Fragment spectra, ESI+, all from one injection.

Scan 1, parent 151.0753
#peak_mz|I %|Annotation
55.0184|17|C3H3O+
56.9653|5|
67.0546|21|C5H7+
79.0547|16|C6H7+
81.0338|24|C5H5O+
81.0701|21|C6H9+
89.0594|5|
91.0545|19|C7H7+
93.0700|22|C7H9+
95.0492|36|C6H7O+
95.0856|69|C7H11+
105.0700|100|C8H9+
107.0856|9|C8H11+
109.0648|46|C7H9O+
115.0543|13|C9H7+
119.0491|5|C8H7O+
123.0440|7|C7H7O2+
123.0804|79|C8H11O+
128.0191|6|
133.0649|82|C9H9O+
141.0545|5|
151.0755|90|C9H11O2+ (precursor)
Result: Composition C9H11O2+; not identified further. (p = 1.00). Elutes at 0.9 min.
Candidates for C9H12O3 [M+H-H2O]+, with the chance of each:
  4-(cyclopenten-1-yl)-4-oxobutanoic acid, O=C(O)CCC(=O)C1=CCCC1: 0.12
  3-(4-oxocyclohex-2-en-1-yl)propanoic acid, O=C(O)CCC1C=CC(=O)CC1: 0.08
  none of these: 0.80

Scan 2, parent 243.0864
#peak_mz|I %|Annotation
61.0289|8|C2H5O2+
123.0442|14|C7H7O2+
133.0286|11|C8H5O2+
137.0599|15|C8H9O2+
140.0469|66|C7H8O3+•
145.0177|9|
155.0704|100|C8H11O3+
163.0278|8|
165.0548|24|C9H9O3+
179.0705|11|C10H11O3+
180.0419|12|C9H8O4+•
181.0496|74|C9H9O4+
193.0496|34|C10H9O4+
195.0650|15|C10H11O4+
197.0485|18|
197.0810|10|C10H13O4+
203.0588|12|
207.0654|29|C11H11O4+
215.0592|57|
225.0759|18|C11H13O5+
233.0703|21|
243.0862|19|C11H15O6+ (precursor)
Result: Ion C11H15O6+, likely [M+H]+ of C11H14O6; structure open. (p = 0.99). Elutes at 0.9 min.
Candidates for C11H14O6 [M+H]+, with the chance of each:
  2,3-dihydroxy-1-(4-hydroxy-3,5-dimethoxyphenyl)propan-1-one, COc1cc(C(=O)C(O)CO)cc(OC)c1O: 0.48
  methyl 2-hydroxy-2-(4-hydroxy-3,5-dimethoxyphenyl)acetate, COC(=O)C(O)c1cc(OC)c(O)c(OC)c1: 0.04
  none of these: 0.48

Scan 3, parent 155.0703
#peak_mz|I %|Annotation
56.9653|18|
67.0547|18|C5H7+
71.0494|22|C4H7O+
72.9375|32|
81.0701|25|C6H9+
85.0650|24|C5H9O+
95.0492|100|C6H7O+
95.0857|48|
97.0649|92|C6H9O+
99.0442|76|C5H7O2+
109.0649|57|C7H9O+
109.1013|18|
111.0442|31|C6H7O2+
113.0597|35|C6H9O2+
113.9638|68|
123.0440|29|C7H7O2+
127.0753|17|C7H11O2+
131.9743|31|
137.0599|25|C8H9O2+
137.0962|24|
140.0468|76|C7H8O3+•
155.0704|67|C8H11O3+ (precursor)
Result: Composition C8H11O3+; not identified further. (p = 1.00). Elutes at 0.9 min.

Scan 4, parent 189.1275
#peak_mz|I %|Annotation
56.9654|5|
76.0793|4|
84.0470|4|
105.0700|20|C8H9+
119.0691|4|
119.0857|12|C9H11+
131.0856|8|C10H11+
143.0862|6|C11H11+
145.1013|16|C11H13+
146.0600|10|
147.0641|17|
147.1169|100|C11H15+
156.0937|21|C12H12+•
171.0338|5|
171.1168|53|C13H15+
189.1277|81|C13H17O+ (precursor)
Result: Composition C13H17O+; not identified further. (p = 1.00). Elutes at 1.0 min.

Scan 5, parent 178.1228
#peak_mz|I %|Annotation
56.9653|5|
58.0657|8|C3H8N+
91.0542|7|C7H7+
105.0701|100|C8H9+
119.0490|19|C8H7O+
129.0699|9|C10H9+
146.0968|17|C10H12N+
172.9527|7|
178.1229|70|C11H16NO+ (precursor)
Result: Ion C11H16NO+, likely [M+H]+ of C11H15NO; structure open. (p = 0.96). Elutes at 1.1 min.

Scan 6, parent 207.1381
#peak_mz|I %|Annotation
71.0496|11|C4H7O+
93.0698|9|C7H9+
105.0701|11|C8H9+
107.0858|13|C8H11+
109.0647|13|C7H9O+
119.0858|15|C9H11+
120.9872|10|
121.1013|14|C9H13+
123.0440|10|C7H7O2+
123.0802|11|C8H11O+
147.0809|12|C10H11O+
147.1172|15|C11H15+
149.0964|89|C10H13O+
161.0595|11|
161.0964|12|C11H13O+
165.0907|9|C10H13O2+
165.1274|22|C11H17O+
179.0703|9|
184.9689|14|
189.0905|11|
189.1275|17|C13H17O+
207.1380|100|C13H19O2+ (precursor)
Result: Composition C13H19O2+; not identified further. (p = 1.00). Elutes at 1.2 min.

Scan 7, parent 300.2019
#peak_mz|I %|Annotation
89.0598|100|C4H9O2+ (piece *CCOCCO)
133.0861|56|C6H13O3+ (piece *CCOCCOCCO)
177.1126|11|
204.9341|3|
222.9431|4|
282.1407|5|
283.1756|35|C12H27O7+
296.0309|3|
Result: Best structure, with high confidence: Hexaethylene glycol, OCCOCCOCCOCCOCCOCCO (C12H26O7, [M+NH4]+). Likely class: Organooxygen compounds. (p = 0.93). Elutes at 1.2 min.
Candidates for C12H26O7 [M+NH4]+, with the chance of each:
  Hexaethylene glycol, OCCOCCOCCOCCOCCOCCO: 0.93
  none of these: 0.07

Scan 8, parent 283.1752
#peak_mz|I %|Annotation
89.0599|100|C4H9O2+ (piece *CCOCCO)
133.0860|40|C6H13O3+ (piece *CCOCCOCCO)
177.1123|7|C8H17O4+ (piece *CCOCCOCCOCCO)
265.1414|4|
283.1746|4|C12H27O7+ (precursor)
Result: Neutral formula C12H26O7 ([M+H]+); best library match Hexaethylene glycol, SMILES OCCOCCOCCOCCOCCOCCO. May be an in-source fragment of scan 7. Elutes at 1.2 min.

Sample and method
Source: Homo sapiens
Acquired on: Q Exactive
Study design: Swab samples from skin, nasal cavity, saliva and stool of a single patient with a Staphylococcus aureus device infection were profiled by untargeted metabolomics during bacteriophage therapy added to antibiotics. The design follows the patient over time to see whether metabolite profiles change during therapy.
Material: feces swab
Treatment: bacteriophage therapy with antibiotics
Clinical group: Staphylococcus aureus device infection
Method: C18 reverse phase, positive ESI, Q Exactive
Extract: ethanol-water (9:1)
Time: day 22
Data set: Bacteriophage
Accession: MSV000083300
